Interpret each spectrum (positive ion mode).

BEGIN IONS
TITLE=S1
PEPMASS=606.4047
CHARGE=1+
133.086 100 C6H13O3+
89.059 95 C4H9O2+
147.101 20 C7H15O3+
177.112 18 C8H17O4+
103.075 15 C5H11O2+
87.044 14 C4H7O2+
107.070 9 C4H11O3+
131.070 9 C6H11O3+
101.059 7 C5H9O2+
191.128 7 C9H19O4+
59.049 5 C3H7O+
129.091 5 C7H13O2+
117.091 4
175.097 4
151.096 3
149.117 2
73.065 2
73.028 2
END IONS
Ion C27H60NO13+, likely [M+NH4]+ of C27H56O13; structure open. Likely class: Organooxygen compounds. Confidence 0.99. Observed at 5.0 min.

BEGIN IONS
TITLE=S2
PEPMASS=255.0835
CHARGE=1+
195.062 100 C8H12NaO4+ (loss of C2H4O2)
255.084 33 C10H16NaO6+ (precursor)
END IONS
Ion C10H16NaO6+, likely [M+Na]+ of C10H16O6; structure open. Confidence 0.98. Observed at 3.6 min.
Chance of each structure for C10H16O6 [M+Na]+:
4-acetyloxyoctanedioic acid, CC(=O)OC(CCCC(=O)O)CCC(=O)O: 9%
3-(2-acetyloxypropan-2-yl)pentanedioic acid, CC(=O)OC(C)(C)C(CC(=O)O)CC(=O)O: 4%
other: 87%

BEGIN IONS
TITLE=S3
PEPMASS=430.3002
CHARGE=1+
133.086 100 C6H13O3+
89.059 98 C4H9O2+
103.075 47 C5H11O2+
147.101 46 C7H15O3+
177.112 17 C8H17O4+
191.127 13 C9H19O4+
59.049 13 C3H7O+
87.044 10 C4H7O2+
107.070 10 C4H11O3+
101.059 9 C5H9O2+
117.091 8 C6H13O2+
73.028 7 C3H5O2+
131.070 7 C6H11O3+
239.149 6 C10H23O6+
175.097 3
205.144 3
129.091 3
151.096 3
412.214 3
216.159 3
132.101 3
145.085 2
END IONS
Ion C19H44NO9+, likely [M+NH4]+ of C19H40O9; structure open. Likely class: Organooxygen compounds. Confidence 0.96. Observed at 4.5 min.

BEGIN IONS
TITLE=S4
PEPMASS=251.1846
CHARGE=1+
89.059 100 C4H9O2+
133.085 40 C6H13O3+
101.096 14 C6H13O+
145.122 14 C8H17O2+
107.070 12 C4H11O3+
195.122 10 C8H19O5+ (loss of C4H8)
251.186 7 C12H27O5+ (precursor)
177.112 6 C8H17O4+ (loss of C4H10O)
151.096 5 C6H15O4+
83.085 5 C6H11+
57.070 4 C4H9+
191.105 2
55.054 2 C4H7+
130.086 2
73.064 2 C4H9O+
END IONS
C12H26O5, seen as [M+H]+. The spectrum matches Tetraethyleneglycol monobutyl ether, CCCCOCCOCCOCCOCCO (MSI level 2). Observed at 5.1 min.

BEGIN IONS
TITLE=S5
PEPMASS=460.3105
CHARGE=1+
133.085 100 C6H13O3+
89.059 91 C4H9O2+
147.101 24 C7H15O3+
177.112 18 C8H17O4+
103.075 14 C5H11O2+
107.070 8 C4H11O3+
191.127 8 C9H19O4+
87.044 8 C4H7O2+
101.059 4 C5H9O2+
131.070 4
239.148 3
59.050 3
195.122 3
129.090 2
235.153 2
151.096 2
130.086 2
221.137 2
END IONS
Ion C20H46NO10+, likely [M+NH4]+ of C20H42O10; structure open. Likely class: Organooxygen compounds. Confidence 0.99. Observed at 4.2 min.
Chance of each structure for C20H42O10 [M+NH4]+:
CC(O)COC(C)COCCOCCOCCOCCOCCOCCOCCO (in silico): 9%
CC(CO)OCC(C)OCCOCCOCCOCCOCCOCCOCCO (in silico): 6%
other: 85%

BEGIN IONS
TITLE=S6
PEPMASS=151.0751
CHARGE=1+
151.075 100 C9H11O2+ (precursor)
133.065 16 C9H9O+ (loss of H2O)
109.064 6 C7H9O+ (loss of C2H2O)
105.070 5 C8H9+ (loss of CH2O2)
95.085 5 C7H11+ (loss of C2O2)
123.080 5 C8H11O+ (loss of CO)
107.085 2 C8H11+ (loss of CO2)
81.070 2 C6H9+ (loss of C3H2O2)
79.054 1 C6H7+ (loss of C3H4O2)
END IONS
Composition C9H11O2+; not identified further. Confidence 1.00. Observed at 3.7 min.

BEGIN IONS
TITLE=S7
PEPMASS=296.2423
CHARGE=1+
251.185 100 C12H27O5+ (loss of C2H7N)
89.059 55 C4H9O2+
133.085 53 C6H13O3+
195.122 35 C8H19O5+
145.122 25 C8H17O2+
279.100 20
177.112 18
278.212 10
107.070 10 C4H11O3+
101.095 9 C6H13O+
151.096 7 C6H15O4+
189.147 6
282.052 5
124.075 4
278.149 3
126.054 3
278.175 3
181.095 3
278.080 3
249.089 3
91.005 3
150.146 3
END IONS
Ion C14H34NO5+, likely [M+NH4]+ of C14H30O5; structure open. Confidence 0.97. Observed at 5.1 min.
Chance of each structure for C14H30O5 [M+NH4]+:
1-[2-[2-[2-(2-ethoxyethoxy)ethoxy]ethoxy]ethoxy]butane, CCCCOCCOCCOCCOCCOCC: 36%
other: 64%

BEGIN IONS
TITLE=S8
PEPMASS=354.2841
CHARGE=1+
117.091 100 C6H13O2+
59.050 47 C3H7O+
175.133 29 C9H19O3+
309.227 19 C15H33O6+ (loss of C2H7N)
101.059 11 C5H9O2+
59.047 9
89.059 6 C4H9O2+
193.143 6 C9H21O4+
133.085 6 C6H13O3+
233.174 6
73.065 5 C4H9O+
115.075 5 C6H11O2+
99.080 5 C6H11O+
103.075 4
336.153 3
135.101 3
336.217 3
336.252 3
57.034 3
161.117 3
101.096 3
167.106 3
END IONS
Ion C17H40NO6+, likely [M+NH4]+ of C17H36O6; structure open. Likely class: Organooxygen compounds. Confidence 0.93. Observed at 5.0 min.
Chance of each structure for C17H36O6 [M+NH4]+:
CCOCC(C)OCC(C)OCC(C)OCC(C)OCC(C)O: 19%
CCOC(C)COC(C)COC(C)COC(C)COC(C)CO: 14%
other: 67%

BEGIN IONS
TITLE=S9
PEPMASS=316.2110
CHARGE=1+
316.211 100 C16H30NO5+ (precursor)
102.091 83 C5H12NO+
123.116 22 C9H15+
128.106 3
184.169 2
115.038 2
298.105 2
133.049 2
END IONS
Ion C16H30NO5+, likely [M+H]+ of C16H29NO5; structure open. Likely class: Fatty Acyls. Confidence 0.90. Observed at 2.9 min.
Chance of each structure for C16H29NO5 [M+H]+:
COC(=O)CCC(=O)OCCN1C(C)(C)CC(O)CC1(C)C: 11%
CC1(C)CC(OC(=O)CCCC(=O)O)CC(C)(C)N1CCO (in silico): 3%
COC(=O)CCC(=O)OC1CC(C)(C)N(CCO)C(C)(C)C1 (in silico): 3%
other: 83%

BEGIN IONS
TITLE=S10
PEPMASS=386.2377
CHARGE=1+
103.038 100 C4H7O3+
133.085 97 C6H13O3+
89.059 64 C4H9O2+
87.044 47 C4H7O2+
341.179 29 C14H29O9+ (loss of C2H7N)
131.070 28 C6H11O3+
175.096 26 C8H15O4+
147.065 25 C6H11O4+
177.111 23 C8H17O4+
207.123 18
163.096 12 C7H15O4+
107.070 10 C4H11O3+
235.117 10
295.174 10 C13H27O7+ (loss of C3H9NO2)
219.123 9
116.143 8
239.147 8 C10H23O6+
209.137 7
313.184 7 C13H29O8+ (loss of C3H7NO)
191.090 7 C8H15O5+
193.106 6 C8H17O5+
121.085 4
END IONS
Ion C16H36NO9+, likely [M+NH4]+ of C16H32O9; structure open. Confidence 0.96. Observed at 3.0 min.
Chance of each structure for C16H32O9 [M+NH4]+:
CCOC(=O)COCCOCCOCCOCCOCCOCCO: 14%
other: 86%

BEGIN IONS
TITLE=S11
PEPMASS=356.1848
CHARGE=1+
294.124 100 C19H18O3+•
325.142 63 C20H21O4+ (loss of CH5N)
310.119 58 C19H18O4+•
356.183 18 C21H26NO4+ (precursor)
END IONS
C21H25NO4, seen as [M+H]+. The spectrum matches Glaucine, COc1cc2c(cc1OC)-c1c(OC)c(OC)cc3c1C(C2)N(C)CC3 (MSI level 2). Compound class: Aporphines. Observed at 4.7 min.

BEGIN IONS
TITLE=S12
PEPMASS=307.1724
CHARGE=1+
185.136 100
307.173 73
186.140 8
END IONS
No confident match or formula. Observed at 4.2 min.

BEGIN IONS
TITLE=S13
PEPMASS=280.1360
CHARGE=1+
280.136 100 C15H22NO2S+ (precursor)
165.073 38 C10H13S+
128.107 10 C7H14NO+
88.075 9 C4H10NO+
193.068 4 C11H13OS+ (loss of C4H9NO)
166.076 2
146.072 1
END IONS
2-Methyl-4'-(methylthio)-2-morpholinopropiophenone, CSc1ccc(C(=O)C(C)(C)N2CCOCC2)cc1; C15H21NO2S, [M+H]+. No standard was run. Likely class: Benzene and substituted derivatives. Confidence 1.00. Observed at 5.0 min.
Chance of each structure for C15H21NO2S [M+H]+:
2-Methyl-4'-(methylthio)-2-morpholinopropiophenone, CSc1ccc(C(=O)C(C)(C)N2CCOCC2)cc1: 100%
other: 0%

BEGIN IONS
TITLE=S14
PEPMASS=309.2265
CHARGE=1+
59.049 100 C3H7O+
117.091 73 C6H13O2+
175.132 8 C9H19O3+
291.222 6
57.033 6 C3H5O+
291.166 6
291.129 5
197.165 5
99.080 4 C6H11O+
249.115 4
101.095 3
251.131 3
277.112 3
135.102 2
115.075 2
END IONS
Composition C15H33O6+; not identified further. Likely class: Organooxygen compounds. Confidence 1.00. Observed at 5.0 min.

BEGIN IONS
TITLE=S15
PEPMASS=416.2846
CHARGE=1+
133.085 100 C6H13O3+
89.059 90 C4H9O2+
103.075 24 C5H11O2+
177.112 24 C8H17O4+
147.101 23 C7H15O3+
87.044 9 C4H7O2+
107.070 8 C4H11O3+
191.128 5 C9H19O4+
131.070 5 C6H11O3+
59.050 5 C3H7O+
398.156 4
281.185 3
151.095 3
196.135 3
147.047 2
239.148 2
179.074 2
118.006 2
152.023 2
217.757 2
108.977 2
149.117 2
END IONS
Ion C18H42NO9+, likely [M+NH4]+ of C18H38O9; structure open. Likely class: Organooxygen compounds. Confidence 0.97. Observed at 4.1 min.
Chance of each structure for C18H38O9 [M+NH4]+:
CC(O)COC(C)COCCOCCOCCOCCOCCOCCO (in silico): 13%
COCCOCCOCCOCCOCCOCCOCCOCCCO: 5%
COCCOCCOCCOCCOCCOCCOCCOCCOC: 5%
CC(CO)OCC(C)OCCOCCOCCOCCOCCOCCO (in silico): 3%
other: 74%

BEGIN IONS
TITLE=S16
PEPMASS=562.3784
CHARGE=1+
89.059 100 C4H9O2+
133.085 98 C6H13O3+
147.101 28 C7H15O3+
103.075 19 C5H11O2+
177.112 18 C8H17O4+
87.044 14 C4H7O2+
59.049 8 C3H7O+
101.059 7 C5H9O2+
191.127 7 C9H19O4+
107.070 7 C4H11O3+
131.070 5 C6H11O3+
129.090 5 C7H13O2+
117.090 4
151.096 3
175.096 3
130.086 3
195.123 2
239.150 2
145.086 2
103.038 2
235.154 2
161.117 2
END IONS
Ion C25H56NO12+, likely [M+NH4]+ of C25H52O12; structure open. Likely class: Organooxygen compounds. Confidence 0.98. Observed at 4.9 min.
Chance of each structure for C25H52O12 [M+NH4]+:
CC(C)OCCOCCOCCOCCOCCOCCOCCOCCOCCOCCOCCO: 6%
CCOCCOCCOCCOCCOCCOCCOCCOCCOCCOCCOCCOC: 5%
CC(COCCOCCOCCOCCOCCO)OCC(C)OCC(C)OCCOCCOCCO (in silico): 4%
other: 85%

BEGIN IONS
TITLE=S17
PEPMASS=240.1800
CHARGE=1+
103.075 100 C5H11O2+
147.101 28 C7H15O3+ (loss of C3H11NO2)
223.153 17 C10H23O5+ (loss of NH3)
59.050 9
59.047 8
133.085 3
89.059 3
END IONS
Tetraglyme, COCCOCCOCCOCCOC; C10H22O5, [M+NH4]+. No standard was run. Likely class: Organooxygen compounds. Confidence 0.97. Observed at 3.4 min.
Chance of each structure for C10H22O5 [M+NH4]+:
Tetraglyme, COCCOCCOCCOCCOC: 97%
other: 3%

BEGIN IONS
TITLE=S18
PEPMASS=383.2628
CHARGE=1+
133.085 100 C6H13O3+
75.044 92 C3H7O2+
115.075 81 C6H11O2+
59.050 59 C3H7O+
89.059 53 C4H9O2+
117.091 42 C6H13O2+
103.075 40 C5H11O2+
113.059 37 C6H9O2+
173.117 36 C9H17O3+
73.028 29 C3H5O2+
57.034 26 C3H5O+
99.080 23 C6H11O+
97.064 22 C6H9O+
59.047 20
191.127 19 C9H19O4+
147.101 18 C7H15O3+
91.038 18 C3H7O3+
57.031 11
365.156 10
249.171 8
351.140 8
87.044 8 C4H7O2+
END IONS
Ion C18H39O8+, likely [M+H]+ of C18H38O8; structure open. Likely class: Organooxygen compounds. Confidence 0.92. Observed at 4.7 min.

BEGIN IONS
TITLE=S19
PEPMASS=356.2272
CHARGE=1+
101.059 100 C5H9O2+
133.085 38 C6H13O3+
89.059 34 C4H9O2+
117.054 21 C5H9O3+
145.085 13 C7H13O3+
177.112 9 C8H17O4+
87.044 8 C4H7O2+
103.075 7 C5H11O2+
283.177 7
311.171 5
239.148 5 C10H23O6+
184.134 5
131.070 4 C6H11O3+
338.197 4
319.348 4
338.127 4
103.039 4 C4H7O3+
157.114 4
278.175 3
76.986 3
275.949 3
165.112 3
END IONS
Ion C15H34NO8+, likely [M+NH4]+ of C15H30O8; structure open. Likely class: Organooxygen compounds. Confidence 0.96. Observed at 3.3 min.
Chance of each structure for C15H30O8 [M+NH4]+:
OCCOCCOCCOCCOCCOCCOCC1CO1: 12%
O=CCCOCCOCCOCCOCCOCCOCCO (in silico): 6%
CC(=O)COCCOCCOCCOCCOCCOCCO (in silico): 4%
other: 78%

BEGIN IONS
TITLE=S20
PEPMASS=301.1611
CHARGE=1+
163.072 100 C6H7N6+
239.124 13 C9H15N6O2+ (loss of C2H6O2)
177.088 12
225.109 10 C8H13N6O2+ (loss of C3H8O2)
195.098 9 C7H11N6O+
207.098 6 C8H11N6O+ (loss of C3H10O3)
301.159 6 C11H21N6O4+ (precursor)
165.088 4
263.079 3
209.114 2
END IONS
Ion C11H21N6O4+, likely [M+H]+ of C11H20N6O4; structure open. Confidence 0.94. Observed at 4.3 min.
Chance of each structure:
COCNc1nc(N(CO)COC)nc(N(CO)COC)n1 as [M+H-H2O]+: 18%
COCNc1nc(NC(C)=O)nc(N(COC)COC)n1 as [M+H]+: 7%
COCN(CO)c1nc(NCO)nc(N(COC)COC)n1 as [M+H-H2O]+: 6%
COCNc1nc(N(C)COC)nc(N(C=O)COC)n1 as [M+H]+: 4%
other: 65%

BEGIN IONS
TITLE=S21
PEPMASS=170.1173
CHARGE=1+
170.117 100 C9H16NO2+ (precursor)
125.096 44 C8H13O+ (loss of CH3NO)
142.122 36 C8H16NO+ (loss of CO)
107.085 30 C8H11+ (loss of CH5NO2)
97.101 26 C7H13+ (loss of C2H3NO2)
135.080 25 C9H11O+ (loss of H2O + NH3)
153.091 21 C9H13O2+ (loss of NH3)
124.112 15 C8H14N+ (loss of CH2O2)
152.107 13 C9H14NO+ (loss of H2O)
83.085 9 C6H11+ (loss of C3H5NO2)
93.070 5 C7H9+ (loss of C2H7NO2)
79.054 4 C6H7+ (loss of C3H9NO2)
109.101 4 C8H13+ (loss of CH3NO2)
86.060 3 C4H8NO+ (loss of C5H8O)
67.054 3 C5H7+
100.112 2 C6H14N+ (loss of C3H2O2)
111.080 2 C7H11O+ (loss of C2H5NO)
143.106 2
100.076 2
81.070 1
117.070 1
69.034 1
END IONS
Composition C9H16NO2+; not identified further. Confidence 1.00. Observed at 3.5 min.

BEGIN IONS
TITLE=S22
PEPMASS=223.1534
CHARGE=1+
103.075 100 C5H11O2+
59.050 29 C3H7O+
177.090 29
205.084 26
163.075 19
181.085 15
195.149 14
195.101 14
59.047 10
135.080 9 C9H11O+ (loss of CH12O4)
149.096 9
205.119 7
177.054 7
163.111 7
147.101 7 C7H15O3+ (loss of C3H8O2)
195.066 7
159.080 6
149.060 5
205.049 4
205.138 4
177.127 4
165.091 4
END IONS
Ion C10H23O5+, likely [M+H]+ of C10H22O5; structure open. Likely class: Organooxygen compounds. Confidence 0.99. Observed at 3.5 min.
Chance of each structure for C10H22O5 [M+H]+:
Tetraglyme, COCCOCCOCCOCCOC: 14%
other: 86%

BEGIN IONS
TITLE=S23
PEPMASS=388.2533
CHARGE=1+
133.086 100 C6H13O3+
89.059 81 C4H9O2+
177.112 28 C8H17O4+
371.227 11 C16H35O9+ (loss of NH3)
107.070 7 C4H11O3+
327.200 4
283.174 3
87.044 3
239.149 3
221.138 2
151.096 2
131.070 2
END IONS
Octaethylene glycol, OCCOCCOCCOCCOCCOCCOCCOCCO; C16H34O9, [M+NH4]+. No standard was run. Likely class: Organooxygen compounds. Confidence 0.90. Observed at 3.1 min.
Chance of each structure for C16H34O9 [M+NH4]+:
Octaethylene glycol, OCCOCCOCCOCCOCCOCCOCCOCCO: 90%
other: 10%

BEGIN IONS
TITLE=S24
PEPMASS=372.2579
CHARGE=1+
133.085 100 C6H13O3+
89.059 64 C4H9O2+
327.200 41 C14H31O8+ (loss of C2H7N)
177.111 27 C8H17O4+
107.070 7 C4H11O3+
239.148 6 C10H23O6+
283.174 6 C12H27O7+ (loss of C4H11NO)
151.096 3
221.137 3
195.122 3
87.044 2
END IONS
Ion C16H38NO8+, likely [M+NH4]+ of C16H34O8; structure open. Likely class: Organooxygen compounds. Confidence 0.95. Observed at 2.8 min.
Chance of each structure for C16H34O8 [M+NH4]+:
CCOCCOCCOCCOCCOCCOCCOCCO: 20%
other: 80%

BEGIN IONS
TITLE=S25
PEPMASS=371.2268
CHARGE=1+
89.059 100 C4H9O2+
133.086 84 C6H13O3+
177.112 16 C8H17O4+
107.070 8 C4H11O3+
87.044 4 C4H7O2+
130.086 2
151.096 2
END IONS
Composition C16H35O9+; not identified further. Likely class: Organooxygen compounds. Confidence 0.99. Observed at 3.2 min.

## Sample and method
Source given for the study: environmental samples
Mass spectrometer: LTQ Orbitrap Elite
Material: sea spray aerosol on filter
Study: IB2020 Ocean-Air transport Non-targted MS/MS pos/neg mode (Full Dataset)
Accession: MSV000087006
